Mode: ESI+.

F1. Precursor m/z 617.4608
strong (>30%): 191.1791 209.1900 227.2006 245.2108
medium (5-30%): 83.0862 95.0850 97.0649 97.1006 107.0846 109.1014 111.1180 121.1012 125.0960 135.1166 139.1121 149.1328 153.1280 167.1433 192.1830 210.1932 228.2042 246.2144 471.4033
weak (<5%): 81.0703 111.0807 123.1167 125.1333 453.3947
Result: C34H65O9+; most likely C34H64O9 as [M+H]+. No structure assigned. Class: Fatty Acyls. Eluted at 1100 s.
Structure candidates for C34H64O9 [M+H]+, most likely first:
- CCCCCCCCCCCC(CC(=O)O)OC(=O)CC(CCCCCCCCCCC)OC1OC(C)C(O)C(O)C1O 44%
- other 56%
Assigned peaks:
- 81.0703 C6H9+
- 83.0862 C6H11+
- 95.0850 C7H11+
- 97.0649 C6H9O+
- 97.1006 C7H13+
- 107.0846 C8H11+
- 109.1014 C8H13+
- 121.1012 C9H13+
- 125.0960 C8H13O+
- 135.1166 C10H15+
- 139.1121 C9H15O+
- 149.1328 C11H17+
- 153.1280 C10H17O+
- 167.1433 C11H19O+
- 191.1791 C14H23+
- 209.1900 C14H25O+
- 227.2006 C14H27O2+
- 245.2108 C14H29O3+
- 453.3947 C28H53O4+
- 471.4033 C28H55O5+

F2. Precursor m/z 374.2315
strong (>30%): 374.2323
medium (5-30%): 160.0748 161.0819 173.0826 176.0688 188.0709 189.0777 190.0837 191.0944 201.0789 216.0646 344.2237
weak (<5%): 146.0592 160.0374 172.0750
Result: Composition C22H32NO4+; not identified further. Eluted at 754 s.
Assigned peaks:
- 146.0592 C9H8NO+
- 160.0748 C10H10NO+
- 172.0750 C11H10NO+
- 173.0826 C11H11NO+•
- 188.0709 C11H10NO2+
- 189.0777 C11H11NO2+•
- 191.0944 C11H13NO2+•
- 201.0789 C12H11NO2+•
- 216.0646 C12H10NO3+
- 374.2323 C22H32NO4+ (precursor)

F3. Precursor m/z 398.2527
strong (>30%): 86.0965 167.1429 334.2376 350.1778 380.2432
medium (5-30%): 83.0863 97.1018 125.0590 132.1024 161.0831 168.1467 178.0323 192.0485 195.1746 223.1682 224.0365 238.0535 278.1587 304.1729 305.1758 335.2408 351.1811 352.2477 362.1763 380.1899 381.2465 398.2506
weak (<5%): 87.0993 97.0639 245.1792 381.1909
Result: C21H36NO6+; most likely C21H35NO6 as [M+H]+. No structure assigned. Class: Carboxylic acids and derivatives. Eluted at 659 s.
Assigned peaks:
- 83.0863 C6H11+
- 86.0965 C5H12N+
- 97.0639 C6H9O+
- 97.1018 C7H13+
- 125.0590 C7H9O2+
- 132.1024 C6H14NO2+
- 167.1429 C11H19O+
- 195.1746 C13H23O+
- 223.1682 C14H23O2+
- 278.1587 C12H24NO6+
- 334.2376 C20H32NO3+ (loss of CH2O2 + H2O)
- 352.2477 C20H34NO4+ (loss of CH2O2)
- 380.2432 C21H34NO5+ (loss of H2O)
- 398.2506 C21H36NO6+ (precursor)

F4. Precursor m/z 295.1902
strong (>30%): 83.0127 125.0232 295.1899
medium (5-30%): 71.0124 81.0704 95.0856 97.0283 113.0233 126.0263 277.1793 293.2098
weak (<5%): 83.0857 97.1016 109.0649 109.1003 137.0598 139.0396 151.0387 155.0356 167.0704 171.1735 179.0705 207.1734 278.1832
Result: C17H27O4+; most likely C17H26O4 as [M+H]+. No structure assigned. Eluted at 671 s.
Assigned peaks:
- 71.0124 C3H3O2+
- 81.0704 C6H9+
- 83.0127 C4H3O2+
- 83.0857 C6H11+
- 95.0856 C7H11+
- 97.0283 C5H5O2+
- 97.1016 C7H13+
- 109.0649 C7H9O+
- 109.1003 C8H13+
- 113.0233 C5H5O3+
- 125.0232 C6H5O3+
- 139.0396 C7H7O3+
- 151.0387 C8H7O3+
- 167.0704 C9H11O3+
- 179.0705 C10H11O3+
- 277.1793 C17H25O3+ (loss of H2O)
- 295.1899 C17H27O4+ (precursor)

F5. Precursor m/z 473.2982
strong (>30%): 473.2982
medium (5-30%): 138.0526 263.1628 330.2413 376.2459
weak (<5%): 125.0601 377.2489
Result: C25H42N2NaO5+; most likely C25H42N2O5 as [M+Na]+. No structure assigned. Class: Peptidomimetics. Eluted at 709 s.
Structure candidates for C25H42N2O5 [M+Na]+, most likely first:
- CCC(C)C1NC(=O)C(C)CCC(C(C)CCCCC(C)=O)OC(=O)C2CCCN2C1=O (in silico) 11%
- other 89%
Assigned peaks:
- 125.0601 C7H9O2+
- 138.0526 C5H9NNaO2+
- 376.2459 C20H35NNaO4+ (loss of C5H7NO)
- 473.2982 C25H42N2NaO5+ (precursor)

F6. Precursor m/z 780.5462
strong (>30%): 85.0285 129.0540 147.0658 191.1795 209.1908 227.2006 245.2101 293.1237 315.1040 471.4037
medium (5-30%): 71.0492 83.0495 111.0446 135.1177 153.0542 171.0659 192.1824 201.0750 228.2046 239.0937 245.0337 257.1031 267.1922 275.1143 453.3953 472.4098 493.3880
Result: C40H78NO13+; most likely C40H74O13 as [M+NH4]+. No structure assigned. Eluted at 1041 s.
Structure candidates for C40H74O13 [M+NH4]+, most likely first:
- CCCCCCCCCCCC(CC(=O)O)OC(=O)CC(CCCCCCCCCCC)OC1OC(C)C(O)C(O)C1OC1OC(C)C(O)C(O)C1O 43%
- other 57%
Assigned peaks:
- 71.0492 C4H7O+
- 83.0495 C5H7O+
- 85.0285 C4H5O2+
- 111.0446 C6H7O2+
- 129.0540 C6H9O3+
- 135.1177 C10H15+
- 147.0658 C6H11O4+
- 153.0542 C8H9O3+
- 171.0659 C8H11O4+
- 191.1795 C14H23+
- 201.0750 C9H13O5+
- 209.1908 C14H25O+
- 227.2006 C14H27O2+
- 239.0937 C15H13NO2+•
- 245.2101 C14H29O3+
- 275.1143 C15H17NO4+•
- 293.1237 C12H21O8+
- 471.4037 C28H55O5+

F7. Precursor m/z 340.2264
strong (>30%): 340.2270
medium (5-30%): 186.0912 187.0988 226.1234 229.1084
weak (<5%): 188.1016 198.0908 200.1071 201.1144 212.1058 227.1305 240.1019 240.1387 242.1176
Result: C22H30NO2+; most likely C22H29NO2 as [M+H]+. No structure assigned. Class: Quinolines and derivatives. Eluted at 678 s.
Assigned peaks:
- 186.0912 C12H12NO+
- 187.0988 C12H13NO+•
- 198.0908 C13H12NO+
- 200.1071 C13H14NO+
- 201.1144 C13H15NO+•
- 212.1058 C14H14NO+
- 226.1234 C15H16NO+
- 240.1019 C15H14NO2+
- 240.1387 C16H18NO+
- 242.1176 C15H16NO2+ (loss of C7H14)
- 340.2270 C22H30NO2+ (precursor)

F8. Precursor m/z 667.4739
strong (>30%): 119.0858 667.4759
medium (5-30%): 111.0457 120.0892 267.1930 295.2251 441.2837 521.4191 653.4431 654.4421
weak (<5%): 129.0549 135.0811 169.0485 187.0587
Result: C36H68NaO9+; most likely C36H68O9 as [M+Na]+. No structure assigned. Eluted at 1165 s.
Structure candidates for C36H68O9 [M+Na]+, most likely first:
- CCCCCCCCCCCCCC(CC(=O)OC(CCCCCCCCCCC)CC(=O)O)OC1OC(C)C(O)C(O)C1O (in silico) 14%
- CCCCCCCCCCCCCCCC(=O)OCC(COC1OC(C)C(O)C(O)C1O)OC(=O)CCCCCCCCCC 5%
- CCCCCCCCCCCCCC(CC(=O)O)OC(=O)CC(CCCCCCCCCCC)OC1OC(C)C(O)C(O)C1O (in silico) 4%
- other 77%
Assigned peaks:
- 119.0858 C9H11+
- 129.0549 C6H9O3+
- 267.1930 C14H28NaO3+
- 295.2251 C16H32NaO3+
- 441.2837 C24H41O7+
- 521.4191 C32H57O5+
- 667.4759 C36H68NaO9+ (precursor)

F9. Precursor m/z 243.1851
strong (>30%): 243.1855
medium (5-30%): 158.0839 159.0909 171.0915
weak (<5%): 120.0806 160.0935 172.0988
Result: C16H23N2+; most likely C16H22N2 as [M+H]+. No structure assigned. Class: Quinolines and derivatives. Eluted at 664 s.
Structure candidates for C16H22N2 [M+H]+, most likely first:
- 2-heptylquinolin-4-amine, CCCCCCCc1cc(N)c2ccccc2n1 42%
- 2-heptyl-4-methylquinazoline, CCCCCCCc1nc(C)c2ccccc2n1 7%
- 2-butyl-3-propylquinolin-4-amine, CCCCc1nc2ccccc2c(N)c1CCC 5%
- 2-heptyl-4-methylidene-1H-1,6-naphthyridine, C=C1C=C(CCCCCCC)Nc2ccncc21 4%
- other 42%
Assigned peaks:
- 120.0806 C8H10N+
- 158.0839 C10H10N2+•
- 159.0909 C10H11N2+ (loss of C6H12)
- 171.0915 C11H11N2+ (loss of C5H12)
- 172.0988 C11H12N2+•
- 243.1855 C16H23N2+ (precursor)

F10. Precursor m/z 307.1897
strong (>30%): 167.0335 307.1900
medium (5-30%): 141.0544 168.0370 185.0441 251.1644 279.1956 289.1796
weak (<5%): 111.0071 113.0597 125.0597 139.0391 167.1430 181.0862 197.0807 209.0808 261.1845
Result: Composition C18H27O4+; not identified further. Eluted at 727 s.
Assigned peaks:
- 141.0544 C7H9O3+
- 167.0335 C8H7O4+
- 167.1430 C11H19O+
- 181.0862 C10H13O3+
- 251.1644 C15H23O3+ (loss of C3H4O)
- 261.1845 C17H25O2+ (loss of CH2O2)
- 279.1956 C17H27O3+ (loss of CO)
- 289.1796 C18H25O3+ (loss of H2O)
- 307.1900 C18H27O4+ (precursor)

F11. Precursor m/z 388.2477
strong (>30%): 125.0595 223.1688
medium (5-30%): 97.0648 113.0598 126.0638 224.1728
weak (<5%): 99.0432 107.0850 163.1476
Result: Ion formula probably C23H34NO4+. Eluted at 730 s.
Assigned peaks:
- 97.0648 C6H9O+
- 113.0598 C6H9O2+
- 125.0595 C7H9O2+
- 223.1688 C14H23O2+

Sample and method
Organism: Burkholderia
Instrument: impact
Strain: Burkholderia multivorans CF-1
Extract: solid-phase extraction
Time: 48 h
Medium: LB
Data set: Burkholderia trimethoprim LB
MassIVE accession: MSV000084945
